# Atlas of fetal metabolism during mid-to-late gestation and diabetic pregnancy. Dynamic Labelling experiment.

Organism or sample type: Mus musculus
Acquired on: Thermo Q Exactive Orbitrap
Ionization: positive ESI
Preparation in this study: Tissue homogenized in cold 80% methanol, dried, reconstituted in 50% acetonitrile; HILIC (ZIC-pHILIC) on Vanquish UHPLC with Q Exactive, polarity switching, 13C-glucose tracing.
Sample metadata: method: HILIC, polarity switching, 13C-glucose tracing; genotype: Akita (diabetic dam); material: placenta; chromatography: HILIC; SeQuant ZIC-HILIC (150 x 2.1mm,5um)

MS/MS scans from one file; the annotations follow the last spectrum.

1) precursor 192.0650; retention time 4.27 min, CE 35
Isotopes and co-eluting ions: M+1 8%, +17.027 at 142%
strong (>30%): 146.060 [C9H8NO+ (CH2O2 lost)] 174.055 [C10H8NO2+ (H2O lost)]
medium (5-30%): 94.065 [C6H8N+ (C4H2O3 lost)] 99.008 [C4H3O3+ (C6H7N lost)] 104.050 [C7H6N+ (C3H4O3 lost)] 132.044 [C8H6NO+ (C2H4O2 lost)] 150.055 [C8H8NO2+ (C2H2O lost)]
weak (<5%): 66.981 103.075 118.065 125.064 133.065 136.076 154.916 164.071 192.066 [C10H10NO3+ precursor]
2) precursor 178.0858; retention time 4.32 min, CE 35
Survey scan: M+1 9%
strong (>30%): 178.086 [C10H12NO2+ precursor]
weak (<5%): 58.066 [C3H8N+] 91.054 [C7H7+ (C3H5NO2 lost)] 119.049 [C8H7O+ (C2H5NO lost)] 137.045 160.075 [C10H10NO+ (H2O lost)]
3) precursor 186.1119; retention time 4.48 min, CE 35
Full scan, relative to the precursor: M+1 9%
strong (>30%): 186.112 [C9H16NO3+ precursor]
medium (5-30%): 126.091 [C7H12NO+ (C2H4O2 lost)] 168.102 [C9H14NO2+ (H2O lost)]
weak (<5%): 61.979 67.055 [C5H7+] 74.061 [C3H8NO+] 84.045 [C4H6NO+] 95.049 [C6H7O+ (C3H9NO2 lost)] 113.060 [C6H9O2+ (C3H7NO lost)] 122.096 [C8H12N+ (CH2O2 + H2O lost)] 124.111 132.079
4) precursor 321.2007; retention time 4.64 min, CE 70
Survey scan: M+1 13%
strong (>30%): 85.029 [C4H5O2+]
medium (5-30%): 60.081 [C3H10N+]
weak (<5%): 84.081 126.055 144.102
5) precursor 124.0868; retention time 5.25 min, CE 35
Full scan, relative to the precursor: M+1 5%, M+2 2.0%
strong (>30%): 83.061 [C4H7N2+ (C2H3N lost)] 124.087 [C6H10N3+ precursor]
medium (5-30%): 97.076 [C5H9N2+ (HCN lost)]
weak (<5%): 56.050 [C3H6N+ (C3H4N2 lost)] 82.053 95.061 [C5H7N2+ (CH3N lost)] 96.069 107.061
6) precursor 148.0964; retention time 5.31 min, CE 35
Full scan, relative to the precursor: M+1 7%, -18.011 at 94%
strong (>30%): 148.097 [C6H14NO3+ precursor]
medium (5-30%): 58.066 [C3H8N+ (C3H6O3 lost)] 74.024 [C2H4NO2+ (C4H10O lost)] 104.071 [C4H10NO2+ (C2H4O lost)]
weak (<5%): 84.081 [C5H10N+ (CH2O2 + H2O lost)] 121.029 130.086 [C6H12NO2+ (H2O lost)]
7) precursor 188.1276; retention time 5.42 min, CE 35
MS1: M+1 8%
strong (>30%): 144.138 [C8H18NO+ (CO2 lost)] 188.128 [C9H18NO3+ precursor]
medium (5-30%): 60.081 [C3H10N+] 72.081 [C4H10N+] 100.076 [C5H10NO+ (C4H8O2 lost)] 171.149
weak (<5%): 58.066 67.055 [C5H7+] 129.055 146.060
8) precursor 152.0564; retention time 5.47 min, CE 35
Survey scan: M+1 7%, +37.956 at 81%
strong (>30%): 152.057 [C5H6N5O+ precursor]
weak (<5%): 59.074 110.035 [C4H4N3O+ (CH2N2 lost)] 128.046 135.030 [C5H3N4O+ (NH3 lost)]
9) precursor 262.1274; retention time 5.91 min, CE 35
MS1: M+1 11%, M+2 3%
strong (>30%): 85.029 [C4H5O2+]
medium (5-30%): 60.081 [C3H10N+] 103.039 [C4H7O3+] 144.101 [C7H14NO2+] 203.054 [C8H11O6+ (C3H9N lost)] 262.128 [C11H20NO6+ precursor]
weak (<5%): 101.024 [C4H5O3+] 119.034 126.055 145.050 185.044 [C8H9O5+ (C3H11NO lost)]
10) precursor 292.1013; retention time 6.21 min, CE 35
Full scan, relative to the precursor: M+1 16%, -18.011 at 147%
strong (>30%): 121.028 [C7H5O2+] 167.034 [C8H7O4+] 197.044 [C9H9O5+ (C2H9NO3 lost)]
medium (5-30%): 60.045 [C2H6NO+] 68.050 [C4H6N+] 84.045 [C4H6NO+] 85.029 [C4H5O2+] 103.039 [C4H7O3+] 110.060 [C6H8NO+] 112.039 [C5H6NO2+] 120.045 [C7H6NO+] 122.061 [C7H8NO+] 123.044 [C7H7O2+] 126.055 [C6H8NO2+] 130.050 [C5H8NO3+] 136.040 [C7H6NO2+] 138.055 [C7H8NO2+] 150.055 [C8H8NO2+] 151.039 [C8H7O3+] 154.050 [C7H8NO3+] 166.050 [C8H8NO3+] 168.066 [C8H10NO3+] 172.061 [C7H10NO4+] 178.050 [C9H8NO3+] 179.033 [C9H7O4+] 196.060 [C9H10NO4+ (C2H8O4 lost)] 214.071 [C9H12NO5+ (C2H6O3 lost)] 232.081 [C9H14NO6+ (C2H4O2 lost)]
11) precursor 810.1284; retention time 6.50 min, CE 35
strong (>30%): 136.062 [C5H6N5+] 159.059 [C6H11N2OS+] 176.876 303.137 443.659 706.276 721.338
medium (5-30%): 99.056 [C4H7N2O+] 348.419 397.872 641.468
12) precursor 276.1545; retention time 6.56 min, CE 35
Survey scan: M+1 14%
strong (>30%): 85.029 [C4H5O2+] 102.092 [C5H12NO+] 157.049 [C7H9O4+] 234.185
medium (5-30%): 60.081 [C3H10N+] 72.081 [C4H10N+] 115.050 [C4H7N2O2+] 133.061 [C4H9N2O3+] 144.102 [C7H14NO2+] 145.049 [C6H9O4+] 176.875 233.191 259.128 [C11H19N2O5+ (NH3 lost)] 276.155 [C11H22N3O5+ precursor]
weak (<5%): 57.071 58.936 84.081 90.056 [C3H8NO2+] 161.096 187.826 200.169 216.124 217.082 [C8H13N2O5+ (C3H9N lost)] 233.151
13) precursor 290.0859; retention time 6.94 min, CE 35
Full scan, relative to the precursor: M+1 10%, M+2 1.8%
strong (>30%): 121.028 [C7H5O2+] 151.039 [C8H7O3+] 197.044 [C9H9O5+ (C2H7NO3 lost)]
medium (5-30%): 76.040 [C2H6NO2+] 84.045 [C4H6NO+] 85.029 [C4H5O2+] 95.050 [C6H7O+] 96.045 [C5H6NO+] 97.029 [C5H5O2+] 103.039 [C4H7O3+] 109.028 110.060 [C6H8NO+] 120.044 [C7H6NO+] 122.060 [C7H8NO+] 123.044 [C7H7O2+] 125.023 [C6H5O3+] 138.055 [C7H8NO2+] 139.039 [C7H7O3+] 150.055 [C8H8NO2+] 152.034 [C7H6NO3+] 154.049 [C7H8NO3+] 166.049 [C8H8NO3+] 167.034 [C8H7O4+] 168.065 [C8H10NO3+] 178.050 [C9H8NO3+] 179.034 [C9H7O4+] 196.060 [C9H10NO4+ (C2H6O4 lost)] 198.039 [C8H8NO5+ (C3H8O3 lost)]
14) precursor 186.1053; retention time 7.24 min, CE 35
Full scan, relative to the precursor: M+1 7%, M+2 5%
strong (>30%): 127.032 [C5H7N2S+ (C3H9N lost)] 186.106 [C8H16N3S+ precursor]
medium (5-30%): 60.081 [C3H10N+]
weak (<5%): 68.050 69.058 86.006 100.022
15) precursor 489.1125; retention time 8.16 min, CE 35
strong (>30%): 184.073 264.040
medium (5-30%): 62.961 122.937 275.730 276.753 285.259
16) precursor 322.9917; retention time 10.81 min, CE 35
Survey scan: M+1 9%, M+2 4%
strong (>30%): 109.029 [C6H5O2+] 127.039 [C6H7O3+] 207.005
medium (5-30%): 81.034 [C5H5O+] 98.984 [H4O4P+] 99.045 [C5H7O2+] 188.995
weak (<5%): 57.034 61.923 66.002 69.034 71.050 89.025 140.011 141.844 150.055 160.866 214.098
17) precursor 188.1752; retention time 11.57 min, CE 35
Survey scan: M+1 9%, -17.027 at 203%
strong (>30%): 72.081 [C4H10N+] 100.076 [C5H10NO+ (C4H12N2 lost)]
medium (5-30%): 84.081 [C5H10N+] 117.102 [C5H13N2O+ (C4H9N lost)] 171.149 [C9H19N2O+ (NH3 lost)] 188.176 [C9H22N3O+ precursor]
18) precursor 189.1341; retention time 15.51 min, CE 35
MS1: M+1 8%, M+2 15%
strong (>30%): 84.081 [C5H10N+] 130.087 [C6H12NO2+ (CH5N3 lost)] 144.113 [C6H14N3O+ (CH3NO lost)] 189.135 [C7H17N4O2+ precursor]
medium (5-30%): 60.056
19) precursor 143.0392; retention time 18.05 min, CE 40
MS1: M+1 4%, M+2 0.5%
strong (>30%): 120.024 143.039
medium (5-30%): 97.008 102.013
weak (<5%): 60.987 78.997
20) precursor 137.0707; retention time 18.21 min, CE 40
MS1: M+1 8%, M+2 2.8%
strong (>30%): 137.071 [C7H9N2O+ precursor]
medium (5-30%): 94.065 [C6H8N+ (HNCO lost)]
weak (<5%): 81.070 [C6H9+ (CN2O lost)] 85.935 92.050 [C6H6N+ (CH3NO lost)] 95.086 106.029 [C6H4NO+ (CH5N lost)] 110.060 [C6H8NO+ (HCN lost)]

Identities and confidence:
1 (192.0650): The ion is C10H10NO3+. Confidence 1.00.
2 (178.0858): The ion is C10H12NO2+. Confidence 0.98.
Structure candidates for C10H13NO3 [M+H-H2O]+, most likely first: N-Acetyldopamine, CC(=O)NCCc1ccc(O)c(O)c1, p=0.21 | something else, p=0.79
3 (186.1119): C9H16NO3+; most likely C9H15NO3 as [M+H]+. No structure assigned.
Structure candidates for C9H15NO3 [M+H]+, most likely first: Ecgonine, CN1C2CCC1C(C(=O)O)C(O)C2, p=0.38 | 2-[(1R,5S)-3-oxa-9-azabicyclo[3.3.1]nonan-7-yl]acetic acid, O=C(O)CC1CC2COCC(C1)N2, p=0.06 | something else, p=0.56
4 (321.2007): Formula C14H28N2O6 ([M+H]+), rings plus double bonds: 2. No structure assigned.
5 (124.0868): The ion is C6H10N3+. Confidence 1.00.
6 (148.0964): The ion is C6H14NO3+. Class: Carboxylic acids and derivatives. Confidence 1.00.
7 (188.1276): The ion is C9H18NO3+. Confidence 0.99.
8 (152.0564): The ion is C5H6N5O+.
9 (262.1274): Lipid CAR 4:1;O2 (C11H19NO6, [M+H]+), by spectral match.
10 (292.1013): The ion is C11H18NO8+.
11 (810.1284): [M+H]+ of C23H38N7O17P3S: Acetyl-CoA, CC(=O)SCCNC(=O)CCNC(=O)C(O)C(C)(C)COP(=O)(O)OP(=O)(O)OCC1OC(n2cnc3c(N)ncnc32)C(O)C1OP(=O)(O)O, or an isomer much like it. Class: Purine nucleotides.
Structure candidates for C23H38N7O17P3S [M+H]+, most likely first: Acetyl-CoA, CC(=O)SCCNC(=O)CCNC(=O)C(O)C(C)(C)COP(=O)(O)OP(=O)(O)OCC1OC(n2cnc3c(N)ncnc32)C(O)C1OP(=O)(O)O, p=0.30 | CC(C)(COP(=O)(O)OP(=O)(O)OCC1OC(n2cnc3c(N)ncnc32)C(O)C1OP(=O)(O)O)C(O)C(=O)NCCC(=O)NCCSCC=O, p=0.08 | CC(C)(COP(=O)(O)OP(=O)(O)OCC1OC(n2cnc3c(N)ncnc32)C(O)C1OP(=O)(O)O)CC(=O)NCCC(=O)NCCSCC(=O)O (in silico), p=0.03 | something else, p=0.59
12 (276.1545): The ion is C11H22N3O5+. Confidence 0.99.
13 (290.0859): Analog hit: N-acetylneuraminate | CC(=O)NC1C(O)CC(O)(C(=O)O)OC1C(O)C(O)CO | [M+H-2H2O]+ | delta +15.9949 | +O. 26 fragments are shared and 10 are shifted. That gives C11H16NO8+. Suggests an extra oxygen (hydroxylated or oxidized form). The scaffold is a hypothesis.
14 (186.1053): The ion is C8H16N3S+.
Structure candidates for C8H16N3S [M]+, most likely first: C[N+](C)(C)CCc1c[nH]c(=S)[nH]1, p=0.26 | something else, p=0.74
15 (489.1125): The ion is C14H27N4O11P2+. Class: Pyrimidine nucleotides.
16 (322.9917): The ion is C6H13O11P2+. Class: Organooxygen compounds. Confidence 1.00.
Structure candidates for C6H14O12P2 [M+H-H2O]+, most likely first: Fosfructose, O=P(O)(O)OCC1OC(O)(COP(=O)(O)O)C(O)C1O, p=0.30 | 1,6-di-O-phosphono-fructose, O=C(COP(=O)(O)O)C(O)C(O)C(O)COP(=O)(O)O, p=0.07 | something else, p=0.63
17 (188.1752): Level 2: N1-Acetylspermidine | C9H21N3O | [M+H]+ | CC(=O)NCCCNCCCCN
18 (189.1341): The ion is C7H17N4O2+. Class: Carboxylic acids and derivatives.
19 (143.0392): Not annotated.
20 (137.0707): The ion is C7H9N2O+. Class: Pyridines and derivatives.
